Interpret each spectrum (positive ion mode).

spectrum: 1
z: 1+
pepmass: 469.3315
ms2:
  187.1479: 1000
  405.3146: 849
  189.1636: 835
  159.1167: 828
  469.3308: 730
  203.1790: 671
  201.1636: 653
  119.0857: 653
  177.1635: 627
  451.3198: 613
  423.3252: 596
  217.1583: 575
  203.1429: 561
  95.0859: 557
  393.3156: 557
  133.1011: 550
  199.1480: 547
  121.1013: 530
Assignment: Peaks explained: 405.3146 C29H41O+, 203.1790 C15H23+, 201.1636 C15H21+, 189.1636 C14H21+, 187.1479 C14H19+, 159.1167 C12H15+. Level 3: related to the [M+H-H2O]+ ion of Asiatic Acid, CC1CCC2(C(=O)O)CCC3(C)C(=CCC4C5(C)CC(O)C(O)C(C)(CO)C5CCC43C)C2C1C, with -H2 (-2.0157 Da). Ion formula C30H45O4+. The scaffold is a hypothesis. tR 3.9 min.

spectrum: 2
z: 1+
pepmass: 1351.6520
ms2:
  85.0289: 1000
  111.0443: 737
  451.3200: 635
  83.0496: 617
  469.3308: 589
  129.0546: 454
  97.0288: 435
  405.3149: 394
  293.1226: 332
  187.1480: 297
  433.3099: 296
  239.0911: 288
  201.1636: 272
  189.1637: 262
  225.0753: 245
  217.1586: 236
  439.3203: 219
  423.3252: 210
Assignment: Composition C64H103O30+; not identified further. Likely class: Prenol lipids. Confidence 0.92. tR 3.9 min.

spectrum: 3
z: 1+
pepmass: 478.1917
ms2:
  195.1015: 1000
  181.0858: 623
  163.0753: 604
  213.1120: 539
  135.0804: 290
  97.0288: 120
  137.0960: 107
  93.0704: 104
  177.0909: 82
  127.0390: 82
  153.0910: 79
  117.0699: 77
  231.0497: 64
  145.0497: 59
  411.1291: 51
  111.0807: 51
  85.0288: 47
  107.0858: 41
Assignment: Fragment formulas: 195.1015 C11H15O3+, 181.0858 C10H13O3+, 163.0753 C10H11O2+. C20H32NO12+; most likely C20H28O12 as [M+NH4]+. No structure assigned. Likely class: Prenol lipids. Confidence 0.99. tR 4.0 min.
Possible structures for C20H28O12 [M+NH4]+ (probability): COC(=O)C1=COC(OC2OC(COC(=O)CC(=O)O)C(O)C(O)C2O)C2C(C)CCC12 (in silico), p=0.22 | something else, p=0.78

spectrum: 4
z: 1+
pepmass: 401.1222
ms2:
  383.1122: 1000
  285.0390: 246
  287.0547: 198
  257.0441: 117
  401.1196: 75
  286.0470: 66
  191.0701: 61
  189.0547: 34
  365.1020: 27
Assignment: Main product ions: 383.1122 C21H19O7+, 287.0547 C15H11O6+, 285.0390 C15H9O6+, 257.0441 C14H9O5+, 191.0701 C11H11O3+. C21H21O8+; most likely C21H20O8 as [M+H]+. No structure assigned. Confidence 0.91. tR 4.0 min.

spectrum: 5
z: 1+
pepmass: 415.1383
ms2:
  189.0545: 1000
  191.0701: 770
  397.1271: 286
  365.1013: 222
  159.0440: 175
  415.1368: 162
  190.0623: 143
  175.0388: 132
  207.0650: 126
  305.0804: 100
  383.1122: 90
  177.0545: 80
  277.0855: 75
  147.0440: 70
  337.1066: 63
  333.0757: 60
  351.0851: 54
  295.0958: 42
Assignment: Fragment formulas: 365.1013 C21H17O6+, 207.0650 C11H11O4+, 191.0701 C11H11O3+, 189.0545 C11H9O3+, 175.0388 C10H7O3+, 159.0440 C10H7O2+. Composition C22H23O8+; not identified further. Confidence 1.00. tR 4.0 min.

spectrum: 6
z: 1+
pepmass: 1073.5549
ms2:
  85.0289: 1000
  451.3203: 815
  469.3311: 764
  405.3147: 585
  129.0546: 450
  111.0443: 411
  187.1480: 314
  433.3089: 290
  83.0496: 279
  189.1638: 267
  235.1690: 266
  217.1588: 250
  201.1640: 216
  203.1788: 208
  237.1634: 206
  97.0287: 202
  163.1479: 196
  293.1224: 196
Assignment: Main product ions: 469.3311 C30H45O4+, 451.3203 C30H43O3+, 85.0289 C4H5O2+. Composition C53H85O22+; not identified further. Confidence 0.99. tR 4.0 min.

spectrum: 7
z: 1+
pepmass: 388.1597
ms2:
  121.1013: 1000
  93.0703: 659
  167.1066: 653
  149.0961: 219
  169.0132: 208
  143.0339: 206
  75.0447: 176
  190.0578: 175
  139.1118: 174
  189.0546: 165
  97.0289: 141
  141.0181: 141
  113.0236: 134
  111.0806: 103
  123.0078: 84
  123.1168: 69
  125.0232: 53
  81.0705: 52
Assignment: C17H26NO9+; most likely C17H22O9 as [M+NH4]+. No structure assigned. Confidence 0.97. tR 4.0 min.

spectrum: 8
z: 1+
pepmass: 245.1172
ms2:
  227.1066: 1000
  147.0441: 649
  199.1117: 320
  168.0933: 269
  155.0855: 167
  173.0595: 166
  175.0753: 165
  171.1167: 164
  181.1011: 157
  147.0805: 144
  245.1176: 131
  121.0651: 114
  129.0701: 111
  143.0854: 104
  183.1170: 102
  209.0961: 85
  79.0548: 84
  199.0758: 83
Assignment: Composition C15H17O3+; not identified further. Confidence 1.00. tR 4.1 min.

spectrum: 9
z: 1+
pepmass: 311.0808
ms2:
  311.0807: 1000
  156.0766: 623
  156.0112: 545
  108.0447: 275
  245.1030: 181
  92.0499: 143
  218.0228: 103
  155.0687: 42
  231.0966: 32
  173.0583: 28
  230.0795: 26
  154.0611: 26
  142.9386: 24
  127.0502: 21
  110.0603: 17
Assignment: Fragments: 156.0766 C6H10N3O2+, 156.0112 C6H6NO2S+, 108.0447 C6H6NO+. [M+H]+ of Sulfadimethoxine (C12H14N4O4S); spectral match. O(C)c1cc(NS(=O)(=O)c2ccc(N)cc2)nc(OC)n1. Compound class: Benzenoids > Benzene and substituted derivatives. tR 4.1 min.

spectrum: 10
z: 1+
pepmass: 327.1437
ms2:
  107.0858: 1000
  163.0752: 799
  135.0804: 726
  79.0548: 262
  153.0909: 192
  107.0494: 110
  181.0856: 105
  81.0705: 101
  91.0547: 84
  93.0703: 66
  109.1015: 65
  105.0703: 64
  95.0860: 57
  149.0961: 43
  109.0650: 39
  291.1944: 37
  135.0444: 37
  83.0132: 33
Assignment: Composition C16H23O7+; not identified further. Confidence 0.99. tR 4.1 min.

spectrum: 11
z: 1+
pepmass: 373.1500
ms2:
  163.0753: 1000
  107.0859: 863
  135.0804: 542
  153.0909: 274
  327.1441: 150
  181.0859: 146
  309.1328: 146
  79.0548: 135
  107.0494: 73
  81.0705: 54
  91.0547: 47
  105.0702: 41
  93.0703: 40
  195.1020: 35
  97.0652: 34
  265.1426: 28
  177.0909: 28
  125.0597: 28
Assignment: C17H25O9+; most likely C17H24O9 as [M+H]+. No structure assigned. Confidence 0.96. tR 4.1 min.

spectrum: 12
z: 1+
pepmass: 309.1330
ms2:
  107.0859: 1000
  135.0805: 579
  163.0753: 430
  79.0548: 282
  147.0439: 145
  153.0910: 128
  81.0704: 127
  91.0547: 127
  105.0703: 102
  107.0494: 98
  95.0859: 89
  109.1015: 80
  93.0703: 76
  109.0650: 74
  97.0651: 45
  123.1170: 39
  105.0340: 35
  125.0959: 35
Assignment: Composition C16H21O6+; not identified further. Confidence 0.99. tR 4.1 min.

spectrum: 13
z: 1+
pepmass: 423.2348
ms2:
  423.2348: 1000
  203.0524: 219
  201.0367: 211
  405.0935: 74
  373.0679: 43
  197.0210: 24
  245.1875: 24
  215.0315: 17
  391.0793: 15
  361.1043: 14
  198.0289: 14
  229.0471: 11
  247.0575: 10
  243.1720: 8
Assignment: Fragment formulas: 203.0524 C6H12NaO6+, 201.0367 C6H10NaO6+. C21H36NaO7+; most likely C21H36O7 as [M+Na]+. No structure assigned. Confidence 0.96. tR 4.1 min.

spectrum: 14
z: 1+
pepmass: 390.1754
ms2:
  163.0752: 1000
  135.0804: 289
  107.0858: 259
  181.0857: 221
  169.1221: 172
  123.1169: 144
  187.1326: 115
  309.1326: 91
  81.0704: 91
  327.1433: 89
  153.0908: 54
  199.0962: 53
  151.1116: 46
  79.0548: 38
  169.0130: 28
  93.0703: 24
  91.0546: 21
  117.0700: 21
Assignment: Composition C17H28NO9+; not identified further. Confidence 0.99. tR 4.1 min.

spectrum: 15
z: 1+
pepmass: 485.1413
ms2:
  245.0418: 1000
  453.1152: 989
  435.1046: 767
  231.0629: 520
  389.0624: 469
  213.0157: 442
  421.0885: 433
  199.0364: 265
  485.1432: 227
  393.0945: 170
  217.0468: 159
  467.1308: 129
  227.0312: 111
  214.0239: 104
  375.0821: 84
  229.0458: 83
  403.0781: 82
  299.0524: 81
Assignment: C23H26NaO10+; most likely C23H26O10 as [M+Na]+. No structure assigned. Confidence 0.91. tR 4.1 min.

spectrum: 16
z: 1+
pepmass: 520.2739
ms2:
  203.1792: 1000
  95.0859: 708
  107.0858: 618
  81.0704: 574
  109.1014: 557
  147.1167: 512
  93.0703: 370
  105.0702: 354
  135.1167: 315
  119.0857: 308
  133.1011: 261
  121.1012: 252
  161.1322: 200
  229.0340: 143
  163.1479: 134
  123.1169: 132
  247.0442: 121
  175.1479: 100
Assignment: Fragment formulas: 203.1792 C15H23+, 95.0859 C7H11+. C24H42NO11+; most likely C24H38O11 as [M+NH4]+. No structure assigned. Likely class: Prenol lipids. Confidence 0.97. tR 4.2 min.

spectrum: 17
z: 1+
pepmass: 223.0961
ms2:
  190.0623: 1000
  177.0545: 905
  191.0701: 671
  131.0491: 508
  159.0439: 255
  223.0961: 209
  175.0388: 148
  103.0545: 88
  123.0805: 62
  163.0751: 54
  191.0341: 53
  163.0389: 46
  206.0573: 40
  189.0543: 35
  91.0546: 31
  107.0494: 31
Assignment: Fragment formulas: 191.0701 C11H11O3+, 177.0545 C10H9O3+, 131.0491 C9H7O+. Composition C12H15O4+; not identified further. Confidence 1.00. tR 4.2 min.

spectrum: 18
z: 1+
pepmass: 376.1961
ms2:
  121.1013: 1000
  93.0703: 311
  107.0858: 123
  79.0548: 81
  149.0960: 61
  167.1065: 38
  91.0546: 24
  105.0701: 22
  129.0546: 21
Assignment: C17H30NO8+; most likely C17H26O8 as [M+NH4]+. No structure assigned. Confidence 0.98. tR 4.2 min.

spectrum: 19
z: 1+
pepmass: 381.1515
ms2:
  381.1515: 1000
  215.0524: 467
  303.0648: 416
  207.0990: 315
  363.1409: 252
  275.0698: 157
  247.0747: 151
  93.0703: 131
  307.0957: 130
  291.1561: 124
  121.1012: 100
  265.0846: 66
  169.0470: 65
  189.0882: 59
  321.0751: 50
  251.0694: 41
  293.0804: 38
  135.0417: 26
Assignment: C17H26NaO8+; most likely C17H26O8 as [M+Na]+. No structure assigned. Confidence 0.99. tR 4.2 min.

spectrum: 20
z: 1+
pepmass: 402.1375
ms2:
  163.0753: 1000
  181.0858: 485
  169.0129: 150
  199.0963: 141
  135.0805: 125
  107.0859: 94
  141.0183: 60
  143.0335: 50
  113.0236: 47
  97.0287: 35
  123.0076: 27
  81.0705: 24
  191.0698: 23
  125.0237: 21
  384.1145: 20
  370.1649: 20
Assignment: Peaks explained: 199.0963 C10H15O4+, 181.0858 C10H13O3+, 169.0129 C7H5O5+, 163.0753 C10H11O2+, 135.0805 C9H11O+, 107.0859 C8H11+. C17H24NO10+; most likely C17H20O10 as [M+NH4]+. No structure assigned. Confidence 0.98. tR 4.2 min.

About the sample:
Species: Stachytarpheta cayennensis
Instrument: Q Exactive
Sample metadata: latitude and longitude as deposited: 21.62 N, 158.02 W; extract: methanol-water (4:1); material: plant; method: C18 reverse phase, positive mode, Q Exactive
Title: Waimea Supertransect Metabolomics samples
